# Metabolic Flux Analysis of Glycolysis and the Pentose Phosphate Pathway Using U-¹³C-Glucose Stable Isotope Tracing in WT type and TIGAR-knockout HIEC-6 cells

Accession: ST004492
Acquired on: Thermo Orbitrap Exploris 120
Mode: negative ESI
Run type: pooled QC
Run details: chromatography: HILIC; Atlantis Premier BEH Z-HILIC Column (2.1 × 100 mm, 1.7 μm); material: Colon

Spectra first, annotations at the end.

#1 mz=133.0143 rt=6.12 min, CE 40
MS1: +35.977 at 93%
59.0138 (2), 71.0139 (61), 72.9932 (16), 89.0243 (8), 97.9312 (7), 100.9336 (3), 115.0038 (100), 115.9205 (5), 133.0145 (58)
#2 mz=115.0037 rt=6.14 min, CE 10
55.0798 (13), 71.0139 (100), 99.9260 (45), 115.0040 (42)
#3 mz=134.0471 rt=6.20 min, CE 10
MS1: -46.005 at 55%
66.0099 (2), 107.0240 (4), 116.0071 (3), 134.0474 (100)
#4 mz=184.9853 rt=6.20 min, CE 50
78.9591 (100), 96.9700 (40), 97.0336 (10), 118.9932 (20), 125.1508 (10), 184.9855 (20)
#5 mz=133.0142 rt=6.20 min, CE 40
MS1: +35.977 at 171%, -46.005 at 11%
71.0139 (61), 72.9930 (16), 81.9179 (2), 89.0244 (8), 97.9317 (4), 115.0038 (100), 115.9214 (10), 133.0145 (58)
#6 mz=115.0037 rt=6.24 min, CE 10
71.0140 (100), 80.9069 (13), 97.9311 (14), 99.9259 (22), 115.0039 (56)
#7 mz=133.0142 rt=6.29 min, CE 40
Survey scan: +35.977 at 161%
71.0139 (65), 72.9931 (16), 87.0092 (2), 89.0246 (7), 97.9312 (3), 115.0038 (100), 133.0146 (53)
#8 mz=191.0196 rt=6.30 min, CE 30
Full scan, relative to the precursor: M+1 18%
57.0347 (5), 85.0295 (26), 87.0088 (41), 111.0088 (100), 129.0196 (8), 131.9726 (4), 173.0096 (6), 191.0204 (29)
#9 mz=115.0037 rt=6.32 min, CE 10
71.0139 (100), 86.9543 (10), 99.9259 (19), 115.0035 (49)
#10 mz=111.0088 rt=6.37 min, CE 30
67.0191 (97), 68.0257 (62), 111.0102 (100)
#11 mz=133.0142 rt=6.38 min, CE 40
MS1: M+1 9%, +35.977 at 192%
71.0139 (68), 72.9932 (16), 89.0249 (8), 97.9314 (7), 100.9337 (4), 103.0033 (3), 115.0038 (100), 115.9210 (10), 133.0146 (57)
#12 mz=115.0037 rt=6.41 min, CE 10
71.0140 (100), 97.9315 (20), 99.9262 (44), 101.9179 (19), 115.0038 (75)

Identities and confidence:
1 (133.0143): Ion formula C4H5O5-; adduct and structure open. Class: Hydroxy acids and derivatives.
2 (115.0037): Likely formula C4H4O4 ([M-H]-, ion C4H3O4-).
Possible structures for C4H4O4 [M-H]- (probability): 0.41 Fumaric acid, O=C(O)C=CC(=O)O; 0.10 2-oxooxetane-3-carboxylic acid, O=C(O)C1COC1=O; 0.05 2-methyl-3-oxooxirane-2-carboxylic acid, CC1(C(=O)O)OC1=O; 0.44 other
3 (134.0471): Ion formula C5H4N5-; adduct and structure open.
4 (184.9853): Likely formula C3H7O7P ([M-H]-, ion C3H6O7P-).
Possible structures for C3H7O7P [M-H]- (probability): 0.31 3-phosphoglyceric acid, O=C(O)C(O)COP(=O)(O)O; 0.26 2-phosphoglyceric acid, O=C(O)C(CO)OP(=O)(O)O; 0.07 phosphono 2,3-dihydroxypropanoate, O=C(OP(=O)(O)O)C(O)CO; 0.36 other
5 (133.0142): Ion formula C4H5O5-; adduct and structure open. Class: Hydroxy acids and derivatives.
6 (115.0037): Ion formula C4H3O4-; adduct and structure open. May be an in-source fragment.
7 (133.0142): Level 2: Malic acid | C4H6O5 | [M-H]- | O=C(O)CC(O)C(=O)O. Compound class: Organic acids and derivatives > Hydroxy acids and derivatives.
8 (191.0196): Neutral formula C6H8O7 ([M-H]-); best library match Citric acid, SMILES O=C(O)CC(O)(CC(=O)O)C(=O)O.
9 (115.0037): Ion formula C4H3O4-; adduct and structure open. May be an in-source fragment.
10 (111.0088): Ion formula C5H3O3-; adduct and structure open. May be an in-source fragment.
11 (133.0142): Ion formula C4H5O5-; adduct and structure open.
12 (115.0037): Likely formula C4H4O4 ([M-H]-, ion C4H3O4-).
Possible structures for C4H4O4 [M-H]- (probability): 0.37 Fumaric acid, O=C(O)C=CC(=O)O; 0.07 3-hydroxy-4-oxobut-2-enoic acid, O=CC(O)=CC(=O)O; 0.56 other
